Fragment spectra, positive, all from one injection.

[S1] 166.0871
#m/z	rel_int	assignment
166.0848	42
149.0626	10
143.0112	13
139.9821	9
121.0871	11
120.0817	100	C8H10N+
120.0071	22
118.0739	8
88.0034	14
84.9589	8
Annotation: Likely formula C9H11NO2 ([M+H]+, ion C9H12NO2+). Confidence 0.94. Retention 0.8 min.

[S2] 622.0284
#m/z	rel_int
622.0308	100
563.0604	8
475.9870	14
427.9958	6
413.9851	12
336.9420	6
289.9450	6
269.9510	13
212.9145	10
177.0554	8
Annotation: Unknown. Retention 1.1 min.

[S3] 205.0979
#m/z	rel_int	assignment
205.0980	20	C11H13N2O2+ precursor
194.0301	11
188.0713	100	C11H10NO2+
159.0833	12
158.0986	9
146.0602	31	C9H8NO+
144.0798	27
133.9602	8
132.0811	11	C9H10N+
96.9978	10
Annotation: Likely formula C11H12N2O2 ([M+H]+, ion C11H13N2O2+). Confidence 0.90. Retention 1.2 min.
Possible structures for C11H12N2O2 [M+H]+ (probability): 26% Tryptophan, NC(Cc1c[nH]c2ccccc12)C(=O)O; 4% 2-(1H-indol-3-ylmethylamino)acetic acid, O=C(O)CNCc1c[nH]c2ccccc12; 3% 3-(aminomethyl)-1-methylindole-7-carboxylic acid, Cn1cc(CN)c2cccc(C(=O)O)c21; 67% other

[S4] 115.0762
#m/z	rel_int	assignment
115.0754	100	C6H11O2+ precursor
98.0688	2
97.0651	25	C6H9O+
97.0394	3
90.9472	3
Annotation: Likely formula C6H10O2 ([M+H]+, ion C6H11O2+). Confidence 0.96. Retention 1.2 min.
Possible structures for C6H10O2 [M+H]+ (probability): 17% 2-Hexenoic acid, CCCC=CC(=O)O; 5% 5-Hexanolide, CC1CCCC(=O)O1; 5% Gamma-Caprolactone, CCC1CCC(=O)O1; 3% 4-Methyl-2-pentenoic acid, CC(C)C=CC(=O)O; 70% other

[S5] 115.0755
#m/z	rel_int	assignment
115.0753	100	C6H11O2+ precursor
98.8697	3
97.0649	34	C6H9O+
90.9477	9
Annotation: Likely formula C6H10O2 ([M+H]+, ion C6H11O2+). Confidence 0.94. Retention 1.3 min.
Possible structures for C6H10O2 [M+H]+ (probability): 30% Gamma-Caprolactone, CCC1CCC(=O)O1; 70% other

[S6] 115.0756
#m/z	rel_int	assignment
115.0756	100	C6H11O2+ precursor
97.0658	52	C6H9O+
90.9480	6
Annotation: Likely formula C6H10O2 ([M+H]+, ion C6H11O2+). Confidence 0.96. Retention 1.3 min.
Possible structures for C6H10O2 [M+H]+ (probability): 31% Caprolactone, O=C1CCCCCO1; 4% 5-Hexanolide, CC1CCCC(=O)O1; 4% Hexane-2,5-dione, CC(=O)CCC(C)=O; 3% Gamma-Caprolactone, CCC1CCC(=O)O1; 58% other

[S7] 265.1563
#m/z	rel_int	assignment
265.1571	100	C14H21N2O3+ precursor
248.1312	7
178.0577	4
177.0558	94	C10H9O3+ feruloyl acylium
145.0293	37	C9H5O2+
117.0347	6	C8H5O+
89.1107	9
Annotation: [M+H]+ of C14H20N2O3: Feruloylputrescine, COc1cc(C=CC(=O)NCCCCN)ccc1O. Likely class: Cinnamic acids and derivatives. Confidence 0.96. Retention 1.3 min.
Possible structures for C14H20N2O3 [M+H]+ (probability): 96% Feruloylputrescine, COc1cc(C=CC(=O)NCCCCN)ccc1O; 4% other

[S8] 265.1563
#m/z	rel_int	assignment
265.1576	87	C14H21N2O3+ precursor
248.1260	9
178.0570	12
177.0553	100	C10H9O3+ feruloyl acylium
145.0296	34	C9H5O2+
Annotation: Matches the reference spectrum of Feruloylputrescine. Formula C14H20N2O3, ion [M+H]+, structure C(=Cc1ccc(O)c(OC)c1)C(=O)NCCCCN. Class: Cinnamic acids and derivatives. Retention 1.3 min.

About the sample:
Organism: Citrus sinensis
Mass spectrometer: maXis 4G
Strain: Valencia orange
Material: leaf
Extract: ethanol
Dataset: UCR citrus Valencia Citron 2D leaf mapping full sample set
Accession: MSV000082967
